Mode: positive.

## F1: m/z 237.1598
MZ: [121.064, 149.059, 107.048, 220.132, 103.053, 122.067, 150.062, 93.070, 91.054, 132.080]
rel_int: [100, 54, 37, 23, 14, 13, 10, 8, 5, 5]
Ion C13H21N2O2+, likely [M+H]+ of C13H20N2O2; structure open. Observed at 0.9 min.
Ranked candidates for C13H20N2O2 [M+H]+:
NCCCCNC(=O)CCc1cccc(O)c1 (in silico) (0.17)
N-(4-aminobutyl)-3-(2-hydroxyphenyl)propanamide, NCCCCNC(=O)CCc1ccccc1O (0.05)
other (0.78)

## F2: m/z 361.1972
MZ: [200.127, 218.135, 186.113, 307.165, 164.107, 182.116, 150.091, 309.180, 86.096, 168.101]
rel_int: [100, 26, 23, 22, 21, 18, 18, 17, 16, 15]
Composition C16H29N2O7+; not identified further. Observed at 1.2 min.

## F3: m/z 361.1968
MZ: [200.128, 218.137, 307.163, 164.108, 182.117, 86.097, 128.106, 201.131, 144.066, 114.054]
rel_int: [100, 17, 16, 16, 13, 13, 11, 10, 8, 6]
Composition C16H29N2O7+; not identified further. Observed at 1.4 min.

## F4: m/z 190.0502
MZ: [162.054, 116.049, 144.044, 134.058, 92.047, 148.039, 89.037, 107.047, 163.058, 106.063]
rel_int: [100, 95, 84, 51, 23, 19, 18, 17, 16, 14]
Composition C10H8NO3+; not identified further. Observed at 1.6 min.

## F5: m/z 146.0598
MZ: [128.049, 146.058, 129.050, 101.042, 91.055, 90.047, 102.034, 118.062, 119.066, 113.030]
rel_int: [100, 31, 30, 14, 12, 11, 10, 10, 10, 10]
Composition C9H8NO+; not identified further. Observed at 2.5 min.

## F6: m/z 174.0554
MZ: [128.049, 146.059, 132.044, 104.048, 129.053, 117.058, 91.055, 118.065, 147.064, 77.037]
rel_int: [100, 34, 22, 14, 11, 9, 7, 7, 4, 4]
Composition C10H8NO2+; not identified further. Observed at 2.6 min.
Ranked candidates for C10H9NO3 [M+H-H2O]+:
(2-oxo-2,3-dihydro-1H-indol-3-yl)acetic acid, O=C(O)CC1C(O)=Nc2ccccc21 (0.30)
other (0.70)

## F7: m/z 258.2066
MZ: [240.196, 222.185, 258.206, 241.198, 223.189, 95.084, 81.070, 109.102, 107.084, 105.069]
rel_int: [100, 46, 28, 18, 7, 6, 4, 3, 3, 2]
Ion C14H28NO3+, likely [M+H]+ of C14H27NO3; structure open. Observed at 3.0 min.
Ranked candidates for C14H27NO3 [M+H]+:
CC1NC(CCCCCCCC(=O)O)CCC1O (0.21)
other (0.79)

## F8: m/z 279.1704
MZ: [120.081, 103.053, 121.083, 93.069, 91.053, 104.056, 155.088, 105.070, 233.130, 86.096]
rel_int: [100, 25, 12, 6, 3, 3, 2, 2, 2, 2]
Composition C15H23N2O3+; not identified further. Observed at 3.0 min.

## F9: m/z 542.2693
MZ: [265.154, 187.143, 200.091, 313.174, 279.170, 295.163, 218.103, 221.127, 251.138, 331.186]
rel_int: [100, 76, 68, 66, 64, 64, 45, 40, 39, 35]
Ion C25H40N3O10+, likely [M+H]+ of C25H39N3O10; structure open. Observed at 3.1 min.
Ranked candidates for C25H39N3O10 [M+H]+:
CC(C)CC(NC(=O)C(NCC(=O)C(O)C(O)C(O)CO)C(C)O)C(=O)NC(Cc1ccccc1)C(=O)O (in silico) (0.18)
CCC(C)C(NC(=O)C(NCC(=O)C(O)C(O)C(O)CO)C(C)O)C(=O)NC(Cc1ccccc1)C(=O)O (in silico) (0.03)
other (0.79)

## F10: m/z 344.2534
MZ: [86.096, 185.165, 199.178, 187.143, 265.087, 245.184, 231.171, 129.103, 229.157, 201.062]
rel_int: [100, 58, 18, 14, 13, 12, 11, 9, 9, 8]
Composition C17H34N3O4+; not identified further. Observed at 3.1 min.
Ranked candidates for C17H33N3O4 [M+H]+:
Ile-Ile-Val, CCC(C)C(N)C(=O)NC(C(=O)NC(C(=O)O)C(C)C)C(C)CC (0.05)
Leu-Val-Ile, CCC(C)C(NC(=O)C(NC(=O)C(N)CC(C)C)C(C)C)C(=O)O (0.04)
Leu-Val-Leu, CC(C)CC(N)C(=O)NC(C(=O)NC(CC(C)C)C(=O)O)C(C)C (0.04)
other (0.87)

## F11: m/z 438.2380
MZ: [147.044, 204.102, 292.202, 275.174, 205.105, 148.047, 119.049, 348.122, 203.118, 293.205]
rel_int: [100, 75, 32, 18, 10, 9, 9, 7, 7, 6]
[M+H]+ of C25H31N3O4. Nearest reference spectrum Dicoumaroyl Spermidine, O=C(C=Cc1ccc(O)cc1)NCCCCNCCCNC(=O)C=Cc1ccc(O)cc1; the fit is partial, so an isomer is as likely. Observed at 3.4 min.

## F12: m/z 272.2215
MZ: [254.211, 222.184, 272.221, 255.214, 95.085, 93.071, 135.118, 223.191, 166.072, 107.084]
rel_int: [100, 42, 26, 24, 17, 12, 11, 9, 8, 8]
Composition C15H30NO3+; not identified further. Observed at 3.6 min.

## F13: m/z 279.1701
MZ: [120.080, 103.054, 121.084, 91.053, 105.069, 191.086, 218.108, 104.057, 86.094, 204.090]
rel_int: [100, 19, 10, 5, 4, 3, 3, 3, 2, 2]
Composition C15H23N2O3+; not identified further. Likely class: Carboxylic acids and derivatives. Observed at 3.6 min.

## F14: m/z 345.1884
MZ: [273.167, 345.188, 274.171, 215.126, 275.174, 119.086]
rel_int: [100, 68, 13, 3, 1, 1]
Ion C15H30NaO7+, likely [M+Na]+ of C15H30O7; structure open. Observed at 3.8 min.
Ranked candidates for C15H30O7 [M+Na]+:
CC(O)COC(C)COC(C)COC(C)COCCC(=O)O (0.22)
CC(O)COC(C)COC(C)COC(C)COC(C)C(=O)O (in silico) (0.12)
CCCCOCCOCCOCCOCCOCCC(=O)O (0.07)
other (0.59)

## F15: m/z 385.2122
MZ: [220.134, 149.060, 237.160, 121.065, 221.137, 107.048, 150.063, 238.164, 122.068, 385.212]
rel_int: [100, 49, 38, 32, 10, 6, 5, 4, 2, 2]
Composition C22H29N2O4+; not identified further. Observed at 3.8 min.

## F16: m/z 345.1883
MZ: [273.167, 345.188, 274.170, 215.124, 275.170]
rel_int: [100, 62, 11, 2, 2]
Ion C15H30NaO7+, likely [M+Na]+ of C15H30O7; structure open. Observed at 3.8 min.
Ranked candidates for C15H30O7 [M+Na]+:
CC(O)COC(C)COC(C)COC(C)COCCC(=O)O (0.22)
CC(O)COC(C)COC(C)COC(C)COC(C)C(=O)O (in silico) (0.12)
CCCCOCCOCCOCCOCCOCCC(=O)O (0.07)
other (0.59)

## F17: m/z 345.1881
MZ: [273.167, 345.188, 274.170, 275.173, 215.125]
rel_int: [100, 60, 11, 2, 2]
Ion C15H30NaO7+, likely [M+Na]+ of C15H30O7; structure open. Observed at 3.9 min.
Ranked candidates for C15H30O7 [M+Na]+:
CC(O)COC(C)COC(C)COC(C)COCCC(=O)O (0.22)
CC(O)COC(C)COC(C)COC(C)COC(C)C(=O)O (in silico) (0.12)
CCCCOCCOCCOCCOCCOCCC(=O)O (0.07)
other (0.59)

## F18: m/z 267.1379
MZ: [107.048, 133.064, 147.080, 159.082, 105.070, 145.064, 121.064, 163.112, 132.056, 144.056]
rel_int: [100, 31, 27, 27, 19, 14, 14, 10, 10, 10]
Composition C18H19O2+; not identified further. Observed at 4.0 min.

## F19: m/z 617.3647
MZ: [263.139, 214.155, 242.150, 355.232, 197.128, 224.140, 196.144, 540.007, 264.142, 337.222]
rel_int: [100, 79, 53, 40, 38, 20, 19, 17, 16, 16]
Ion C31H49N6O7+, likely [M+H]+ of C31H48N6O7; structure open. Likely class: Polypeptides. Observed at 4.1 min.

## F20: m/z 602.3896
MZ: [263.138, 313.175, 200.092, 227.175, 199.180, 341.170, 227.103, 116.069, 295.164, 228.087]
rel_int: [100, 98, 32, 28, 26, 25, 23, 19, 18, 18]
Ion C32H52N5O6+, likely [M+H]+ of C32H51N5O6; structure open. Observed at 4.4 min.

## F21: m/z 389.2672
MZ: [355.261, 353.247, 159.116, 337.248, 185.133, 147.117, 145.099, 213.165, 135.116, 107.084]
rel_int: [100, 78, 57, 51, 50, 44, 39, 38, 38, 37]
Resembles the [M+H-H2O]+ spectrum of 3a,4b,7a-trihydroxy-5b-cholanoic acid (CC(CCC(=O)O)C1CCC2C3C(O)CC4C(O)C(O)CCC4(C)C3CCC12C, m/z 391.2843); the precursor differs by -H2. 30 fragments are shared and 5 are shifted. That gives C24H37O4+. The link is tentative. Observed at 4.7 min.

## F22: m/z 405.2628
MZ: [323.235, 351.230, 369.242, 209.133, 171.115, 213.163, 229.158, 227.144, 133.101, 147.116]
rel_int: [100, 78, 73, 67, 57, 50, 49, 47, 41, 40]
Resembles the [M+H-H2O]+ spectrum of 3-alpha-7-beta-12-keto (CC(CCC(=O)O)C1CCC2C3C(O)CC4CC(O)CCC4(C)C3CC(=O)C12C, m/z 389.2686); the precursor differs by +O. (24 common, 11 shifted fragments) That gives C24H37O5+. The scaffold is a hypothesis. Observed at 4.7 min.

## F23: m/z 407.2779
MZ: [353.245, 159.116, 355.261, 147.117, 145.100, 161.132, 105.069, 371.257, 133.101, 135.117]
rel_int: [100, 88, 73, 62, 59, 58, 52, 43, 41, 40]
Composition C24H39O5+; not identified further. Observed at 5.1 min.

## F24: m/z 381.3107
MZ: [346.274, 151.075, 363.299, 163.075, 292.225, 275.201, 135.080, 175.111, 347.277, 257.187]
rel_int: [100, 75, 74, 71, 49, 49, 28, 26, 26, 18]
Tentative composition C22H41N2O3+. Observed at 5.2 min.

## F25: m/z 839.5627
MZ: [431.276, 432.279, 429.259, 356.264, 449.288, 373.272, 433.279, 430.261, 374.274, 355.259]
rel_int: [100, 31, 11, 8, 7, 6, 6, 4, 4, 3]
Composition C48H80NaO10+; not identified further. Likely class: Steroids and steroid derivatives. Observed at 5.3 min.

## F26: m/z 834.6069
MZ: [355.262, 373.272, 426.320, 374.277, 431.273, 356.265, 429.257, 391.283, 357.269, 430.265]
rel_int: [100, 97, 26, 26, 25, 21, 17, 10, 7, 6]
Composition C48H84NO10+; not identified further. Observed at 5.3 min.

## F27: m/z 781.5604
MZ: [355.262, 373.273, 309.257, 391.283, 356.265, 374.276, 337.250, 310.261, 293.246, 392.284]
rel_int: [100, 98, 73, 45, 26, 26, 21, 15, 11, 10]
Composition C48H77O8+; not identified further. Observed at 5.7 min.

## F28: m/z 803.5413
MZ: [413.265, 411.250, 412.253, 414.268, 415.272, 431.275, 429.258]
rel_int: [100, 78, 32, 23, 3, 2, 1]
Composition C48H76NaO8+; not identified further. Likely class: Steroids and steroid derivatives. Observed at 5.8 min.

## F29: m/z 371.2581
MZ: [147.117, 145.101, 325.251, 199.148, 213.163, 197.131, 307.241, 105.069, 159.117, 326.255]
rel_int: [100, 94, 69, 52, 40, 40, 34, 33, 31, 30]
Composition C24H35O3+; not identified further. Observed at 5.8 min.

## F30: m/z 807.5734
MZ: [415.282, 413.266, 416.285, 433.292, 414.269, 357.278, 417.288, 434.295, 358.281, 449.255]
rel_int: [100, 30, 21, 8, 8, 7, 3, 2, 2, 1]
Composition C48H80NaO8+; not identified further. Observed at 6.0 min.

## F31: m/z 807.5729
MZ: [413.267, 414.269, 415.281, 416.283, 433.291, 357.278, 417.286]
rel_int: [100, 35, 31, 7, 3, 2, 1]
Composition C48H80NaO8+; not identified further. Observed at 6.1 min.
Ranked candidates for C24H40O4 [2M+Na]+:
ChenoDeoxyCholic acid, CC(CCC(=O)O)C1CCC2C3C(O)CC4CC(O)CCC4(C)C3CCC12C (0.12)
Hyodeoxycholic acid, CC(CCC(=O)O)C1CCC2C3CC(O)C4CC(O)CCC4(C)C3CCC12C (0.09)
CC(CCC(=O)O)C1CCC2C3CCC4CC(O)CCC4(C)C3C(O)CC12C (0.07)
Isodeoxycholic acid, CC(CCC(=O)O)C1CCC2C3C(O)CC4CCCCC4(C)C3CC(O)C12C (0.03)
other (0.69)

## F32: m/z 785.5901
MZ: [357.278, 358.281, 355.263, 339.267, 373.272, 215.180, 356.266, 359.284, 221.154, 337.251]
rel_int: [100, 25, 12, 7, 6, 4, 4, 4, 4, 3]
Composition C48H81O8+; not identified further. Observed at 6.1 min.
Ranked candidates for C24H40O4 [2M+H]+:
Deoxycholic acid, CC(CCC(=O)O)C1CCC2C3CCC4CC(O)CCC4(C)C3CC(O)C12C (0.30)
ChenoDeoxyCholic acid, CC(CCC(=O)O)C1CCC2C3C(O)CC4CC(O)CCC4(C)C3CCC12C (0.13)
Hyodeoxycholic acid, CC(CCC(=O)O)C1CCC2C3CC(O)C4CC(O)CCC4(C)C3CCC12C (0.05)
CC(CCC(=O)O)C1CCC2C3CCC4CC(O)CCC4(C)C3C(O)CC12C (0.04)
1beta,3alpha-Dihydroxy-5beta-cholan-24-oic Acid, CC(CCC(=O)O)C1CCC2C3CCC4CC(O)CC(O)C4(C)C3CCC12C (0.03)
other (0.45)

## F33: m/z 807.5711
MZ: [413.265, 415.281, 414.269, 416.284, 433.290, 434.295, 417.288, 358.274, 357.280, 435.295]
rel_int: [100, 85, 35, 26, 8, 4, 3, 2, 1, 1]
Composition C48H80NaO8+; not identified further. Observed at 6.2 min.

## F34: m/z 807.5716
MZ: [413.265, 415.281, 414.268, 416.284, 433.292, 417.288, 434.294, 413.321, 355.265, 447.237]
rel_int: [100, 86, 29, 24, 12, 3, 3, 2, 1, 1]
Composition C48H80NaO8+; not identified further. Likely class: Steroids and steroid derivatives. Observed at 6.2 min.

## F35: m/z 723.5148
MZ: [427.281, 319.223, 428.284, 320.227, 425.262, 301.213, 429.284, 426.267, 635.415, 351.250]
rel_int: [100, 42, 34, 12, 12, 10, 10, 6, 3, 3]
Unassigned. Observed at 6.6 min.

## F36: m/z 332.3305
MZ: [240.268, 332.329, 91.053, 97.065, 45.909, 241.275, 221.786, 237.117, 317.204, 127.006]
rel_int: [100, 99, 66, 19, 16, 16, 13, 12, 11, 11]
Composition C23H42N+; not identified further. Observed at 7.0 min.

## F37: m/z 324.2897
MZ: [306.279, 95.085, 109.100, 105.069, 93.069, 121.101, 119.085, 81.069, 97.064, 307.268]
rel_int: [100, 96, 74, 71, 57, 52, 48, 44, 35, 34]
Composition C20H38NO2+; not identified further. Observed at 7.2 min.

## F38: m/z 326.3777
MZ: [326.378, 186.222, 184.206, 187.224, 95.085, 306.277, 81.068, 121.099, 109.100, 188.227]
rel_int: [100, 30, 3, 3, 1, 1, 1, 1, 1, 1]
[M]+ of C22H48N: Didecyl-dimethylammonium, CCCCCCCCCC[N+](C)(C)CCCCCCCCCC, or an isomer much like it. Likely class: Organonitrogen compounds. Observed at 7.3 min.
Ranked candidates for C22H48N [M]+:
Didecyl-dimethylammonium, CCCCCCCCCC[N+](C)(C)CCCCCCCCCC (0.96)
other (0.04)

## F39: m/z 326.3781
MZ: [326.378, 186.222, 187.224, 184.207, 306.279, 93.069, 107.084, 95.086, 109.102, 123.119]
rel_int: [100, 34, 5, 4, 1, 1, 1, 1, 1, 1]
[M]+ of C22H48N: Didecyl-dimethylammonium, CCCCCCCCCC[N+](C)(C)CCCCCCCCCC, or an isomer much like it. Observed at 7.3 min.
Ranked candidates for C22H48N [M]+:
Didecyl-dimethylammonium, CCCCCCCCCC[N+](C)(C)CCCCCCCCCC (0.96)
other (0.04)

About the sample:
Sample origin: Mus musculus
Mass spectrometer: maXis
Sample metadata: time: day of treatment: d7; treatment: GOS in drinking water; treatment stage: Treatment; method: C18 reverse phase, positive ESI LC-MS/MS; material: feces
